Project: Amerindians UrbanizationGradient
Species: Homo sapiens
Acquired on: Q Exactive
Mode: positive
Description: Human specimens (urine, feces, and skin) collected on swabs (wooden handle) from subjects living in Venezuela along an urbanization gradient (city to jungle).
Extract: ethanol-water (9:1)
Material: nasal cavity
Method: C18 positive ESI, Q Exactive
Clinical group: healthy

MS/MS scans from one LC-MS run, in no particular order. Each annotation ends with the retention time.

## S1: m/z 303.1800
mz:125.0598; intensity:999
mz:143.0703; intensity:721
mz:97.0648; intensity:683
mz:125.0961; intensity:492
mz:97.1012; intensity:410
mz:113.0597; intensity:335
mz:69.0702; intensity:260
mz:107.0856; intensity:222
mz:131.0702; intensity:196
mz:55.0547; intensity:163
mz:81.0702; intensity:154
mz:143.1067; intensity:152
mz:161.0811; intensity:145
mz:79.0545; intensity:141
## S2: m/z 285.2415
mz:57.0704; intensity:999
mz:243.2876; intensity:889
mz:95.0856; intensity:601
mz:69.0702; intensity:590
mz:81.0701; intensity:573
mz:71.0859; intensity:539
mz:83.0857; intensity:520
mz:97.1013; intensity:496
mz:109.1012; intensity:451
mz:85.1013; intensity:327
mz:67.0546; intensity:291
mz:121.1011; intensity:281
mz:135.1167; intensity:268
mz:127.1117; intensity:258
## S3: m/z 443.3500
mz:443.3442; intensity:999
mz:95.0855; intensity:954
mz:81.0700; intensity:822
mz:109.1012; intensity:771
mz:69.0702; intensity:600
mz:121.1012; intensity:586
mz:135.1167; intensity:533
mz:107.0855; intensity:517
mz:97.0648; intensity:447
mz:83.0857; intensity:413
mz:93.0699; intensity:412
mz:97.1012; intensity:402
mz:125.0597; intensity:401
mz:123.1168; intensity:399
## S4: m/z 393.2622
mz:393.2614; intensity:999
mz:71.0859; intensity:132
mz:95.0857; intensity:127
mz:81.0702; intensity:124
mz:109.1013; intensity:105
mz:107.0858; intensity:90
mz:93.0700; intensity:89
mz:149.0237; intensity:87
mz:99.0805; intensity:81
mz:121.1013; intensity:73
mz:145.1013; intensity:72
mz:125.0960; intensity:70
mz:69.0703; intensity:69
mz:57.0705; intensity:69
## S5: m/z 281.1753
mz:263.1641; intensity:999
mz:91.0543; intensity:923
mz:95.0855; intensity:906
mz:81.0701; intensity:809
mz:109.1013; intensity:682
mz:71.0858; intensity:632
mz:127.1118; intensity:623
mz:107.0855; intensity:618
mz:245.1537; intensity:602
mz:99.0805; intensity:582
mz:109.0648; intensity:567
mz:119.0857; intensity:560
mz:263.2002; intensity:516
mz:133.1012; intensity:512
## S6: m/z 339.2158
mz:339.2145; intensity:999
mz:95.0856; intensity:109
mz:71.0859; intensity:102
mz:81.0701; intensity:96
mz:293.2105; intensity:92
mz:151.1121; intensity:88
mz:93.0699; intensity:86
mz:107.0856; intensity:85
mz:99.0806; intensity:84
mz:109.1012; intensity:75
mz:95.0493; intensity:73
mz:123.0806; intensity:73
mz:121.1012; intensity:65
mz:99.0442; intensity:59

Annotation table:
S1 (303.1800): The ion is C15H27O6+. RT 3.0 min.
Peak formulas, by exact mass: m/z 161.0811 C7H13O4+ | m/z 143.1067 C8H15O2+ | m/z 143.0703 C7H11O3+ | m/z 131.0702 C6H11O3+ | m/z 125.0598 C7H9O2+ | m/z 113.0597 C6H9O2+ | m/z 107.0856 C8H11+ | m/z 97.1012 C7H13+ | m/z 97.0648 C6H9O+ | m/z 81.0702 C6H9+ | m/z 79.0545 C6H7+ | m/z 69.0702 C5H9+ | m/z 55.0547 C4H7+
S2 (285.2415): The ion is C17H33O3+. RT 5.4 min.
Peak formulas, by exact mass: m/z 135.1167 C10H15+ | m/z 127.1117 C8H15O+ | m/z 109.1012 C8H13+ | m/z 97.1013 C7H13+ | m/z 95.0856 C7H11+ | m/z 85.1013 C6H13+ | m/z 83.0857 C6H11+ | m/z 81.0701 C6H9+ | m/z 71.0859 C5H11+ | m/z 69.0702 C5H9+ | m/z 67.0546 C5H7+ | m/z 57.0704 C4H9+
S3 (443.3500): Level 3: related to the [M+H-H2O]+ ion of 24(S)-hydroxycholesterol, CC(C)C(O)CCC(C)C1CCC2C3CC=C4CC(O)CCC4(C)C3CCC12C, with +C2H2O2 (+58.0055 Da). Ion formula C29H47O3+. The scaffold is a hypothesis. RT 5.5 min.
Peak formulas, by exact mass: m/z 135.1167 C10H15+ | m/z 125.0597 C7H9O2+ | m/z 123.1168 C9H15+ | m/z 109.1012 C8H13+ | m/z 107.0855 C8H11+ | m/z 97.1012 C7H13+ | m/z 95.0855 C7H11+ | m/z 93.0699 C7H9+ | m/z 83.0857 C6H11+ | m/z 81.0700 C6H9+ | m/z 69.0702 C5H9+
S4 (393.2622): Level 4: C23H36O5 | [M+H]+. RT 5.2 min.
Peak formulas, by exact mass: m/z 393.2614 precursor | m/z 149.0237 C8H5O3+ | m/z 145.1013 C11H13+ | m/z 109.1013 C8H13+ | m/z 107.0858 C8H11+ | m/z 99.0805 C6H11O+ | m/z 95.0857 C7H11+ | m/z 93.0700 C7H9+ | m/z 81.0702 C6H9+ | m/z 71.0859 C5H11+ | m/z 69.0703 C5H9+ | m/z 57.0705 C4H9+
S5 (281.1753): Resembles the [M+H-H2O]+ spectrum of FA 18:2;O3 (m/z 311.2217); the precursor differs by -C2H6. Ion formula C16H25O4+. The formula is firmer than the structure. RT 4.2 min.
Peak formulas, by exact mass: m/z 263.1641 C16H23O3+ | m/z 245.1537 C16H21O2+ | m/z 119.0857 C9H11+ | m/z 109.1013 C8H13+ | m/z 109.0648 C7H9O+ | m/z 107.0855 C8H11+ | m/z 95.0855 C7H11+ | m/z 91.0543 C7H7+ | m/z 81.0701 C6H9+
S6 (339.2158): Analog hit: FA 18:3;O2 | [M+H-H2O]+ | delta +46.0055 | +CH2O2. That gives C19H31O5+. The link is tentative. RT 4.6 min.
Peak formulas, by exact mass: m/z 339.2145 precursor | m/z 293.2105 C18H29O3+ | m/z 151.1121 C10H15O+ | m/z 109.1012 C8H13+ | m/z 107.0856 C8H11+ | m/z 95.0856 C7H11+ | m/z 95.0493 C6H7O+ | m/z 93.0699 C7H9+ | m/z 81.0701 C6H9+
